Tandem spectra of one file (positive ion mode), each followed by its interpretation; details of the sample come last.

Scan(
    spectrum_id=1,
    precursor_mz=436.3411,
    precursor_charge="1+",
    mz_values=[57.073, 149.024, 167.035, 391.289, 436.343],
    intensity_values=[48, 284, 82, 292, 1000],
    ion=["", "C8H5O3+", "C8H7O4+", "C24H39O4+", "C26H46NO4+ (precursor)"]
)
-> Ion C26H46NO4+, likely [M+NH4]+ of C26H42O4; structure open. Class: Benzene and substituted derivatives. Observed at 2.2 min.

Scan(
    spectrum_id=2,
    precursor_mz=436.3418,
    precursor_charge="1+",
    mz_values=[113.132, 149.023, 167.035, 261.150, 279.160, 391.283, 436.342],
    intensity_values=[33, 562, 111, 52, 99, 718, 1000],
    ion=["C8H17+", "C8H5O3+", "C8H7O4+", "", "C16H23O4+", "C24H39O4+", "C26H46NO4+ (precursor)"]
)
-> Ion C26H46NO4+, likely [M+NH4]+ of C26H42O4; structure open. Class: Benzene and substituted derivatives. Observed at 4.1 min.

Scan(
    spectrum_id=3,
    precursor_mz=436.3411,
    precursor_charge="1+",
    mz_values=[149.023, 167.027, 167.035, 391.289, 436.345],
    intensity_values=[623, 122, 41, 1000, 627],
    ion=["C8H5O3+", "", "C8H7O4+", "C24H39O4+", "C26H46NO4+ (precursor)"]
)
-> Ion C26H46NO4+, likely [M+NH4]+ of C26H42O4; structure open. Class: Benzene and substituted derivatives. Observed at 6.3 min.

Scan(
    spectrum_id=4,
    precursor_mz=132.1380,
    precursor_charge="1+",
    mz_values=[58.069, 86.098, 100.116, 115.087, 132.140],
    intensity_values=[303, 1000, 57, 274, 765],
    ion=["", "C5H12N+", "", "", ""]
)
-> Ion C7H18NO+, likely [M+H]+ of C7H17NO; structure open. Class: Organonitrogen compounds. Observed at 1.5 min.

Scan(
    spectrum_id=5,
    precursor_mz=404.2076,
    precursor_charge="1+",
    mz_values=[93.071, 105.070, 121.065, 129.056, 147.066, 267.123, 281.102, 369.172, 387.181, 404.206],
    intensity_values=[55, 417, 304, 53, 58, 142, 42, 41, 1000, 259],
    ion=["C7H9+", "C8H9+", "C8H9O+", "C6H9O3+", "C6H11O4+", "C14H19O5+", "C14H17O6+", "C22H25O5+", "C22H27O6+", "C22H30NO6+ (precursor)"]
)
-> Ion C22H30NO6+, likely [M+NH4]+ of C22H26O6; structure open. Observed at 0.5 min.
Candidates for C22H26O6 [M+NH4]+, with the chance of each: Cc1ccc(C2OC3COC(c4ccc(C)cc4)OC3C(C(O)CO)O2)cc1 0.47; Cc1cccc(C2OC3COC(c4cccc(C)c4)OC3C(C(O)CO)O2)c1 0.06; Cc1ccccc1C1OC2COC(c3ccccc3C)OC2C(C(O)CO)O1 0.05; Cc1ccc(C2OCC(C3OC(c4ccc(C)cc4)OC3C(O)CO)O2)cc1 0.04; none of these 0.38

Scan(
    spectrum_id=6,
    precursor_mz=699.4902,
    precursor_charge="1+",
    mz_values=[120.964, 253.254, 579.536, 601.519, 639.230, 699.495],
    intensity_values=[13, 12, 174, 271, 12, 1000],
    ion=["", "C17H33O+", "C35H72NaO4+", "C37H70NaO4+", "", "C37H73NaO8P+ (precursor)"]
)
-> Ion C37H73NaO8P+, likely [M+Na]+ of C37H73O8P; structure open. Class: Glycerophospholipids. Observed at 9.4 min.

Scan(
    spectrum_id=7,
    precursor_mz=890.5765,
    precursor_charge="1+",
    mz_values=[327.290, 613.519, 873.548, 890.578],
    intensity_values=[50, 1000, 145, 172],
    ion=["C20H39O3+", "C40H69O4+", "C46H82O13P+", "C46H85NO13P+ (precursor)"]
)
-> Ion C46H85NO13P+, likely [M+NH4]+ of C46H81O13P; structure open. Class: Glycerophospholipids. Observed at 5.8 min.

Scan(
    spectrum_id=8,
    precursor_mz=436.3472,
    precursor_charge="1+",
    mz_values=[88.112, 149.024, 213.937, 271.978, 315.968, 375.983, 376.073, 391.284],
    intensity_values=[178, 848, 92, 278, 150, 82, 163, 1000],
    ion=["", "C8H5O3+", "", "", "", "", "", "C24H39O4+"]
)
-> Composition C26H46NO4+; not identified further. Observed at 14.0 min.
Candidates for C26H42O4 [M+NH4]+, with the chance of each: Diisononyl phthalate, CC(C)CCCCCCOC(=O)c1ccccc1C(=O)OCCCCCCC(C)C 0.17; Octyl decyl phthalate, CCCCCCCCCCOC(=O)c1ccccc1C(=O)OCCCCCCCC 0.03; none of these 0.80

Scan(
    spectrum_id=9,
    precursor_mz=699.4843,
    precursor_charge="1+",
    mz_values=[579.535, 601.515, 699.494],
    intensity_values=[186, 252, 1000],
    ion=["C35H72NaO4+", "C37H70NaO4+", "C37H73NaO8P+ (precursor)"]
)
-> Ion C37H73NaO8P+, likely [M+Na]+ of C37H73O8P; structure open. Class: Glycerophospholipids. Observed at 11.4 min.

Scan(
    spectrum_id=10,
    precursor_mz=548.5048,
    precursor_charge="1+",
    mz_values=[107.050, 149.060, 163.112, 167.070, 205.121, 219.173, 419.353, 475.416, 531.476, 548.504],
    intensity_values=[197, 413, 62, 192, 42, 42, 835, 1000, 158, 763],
    ion=["C7H7O+", "C9H9O2+", "C11H15O+", "C9H11O3+", "C13H17O2+", "C15H23O+", "C27H47O3+", "C31H55O3+", "C35H63O3+", "C35H66NO3+ (precursor)"]
)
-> Composition C35H66NO3+; not identified further. Class: Fatty Acyls. Observed at 8.3 min.

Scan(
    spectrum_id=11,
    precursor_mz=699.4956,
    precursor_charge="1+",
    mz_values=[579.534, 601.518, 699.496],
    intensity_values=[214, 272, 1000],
    ion=["C35H72NaO4+", "C37H70NaO4+", "C37H73NaO8P+ (precursor)"]
)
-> Ion C37H73NaO8P+, likely [M+Na]+ of C37H73O8P; structure open. Class: Glycerophospholipids. Observed at 17.2 min.

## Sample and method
Method: positive ion mode
Material: lipid standards
Run type: standard
Data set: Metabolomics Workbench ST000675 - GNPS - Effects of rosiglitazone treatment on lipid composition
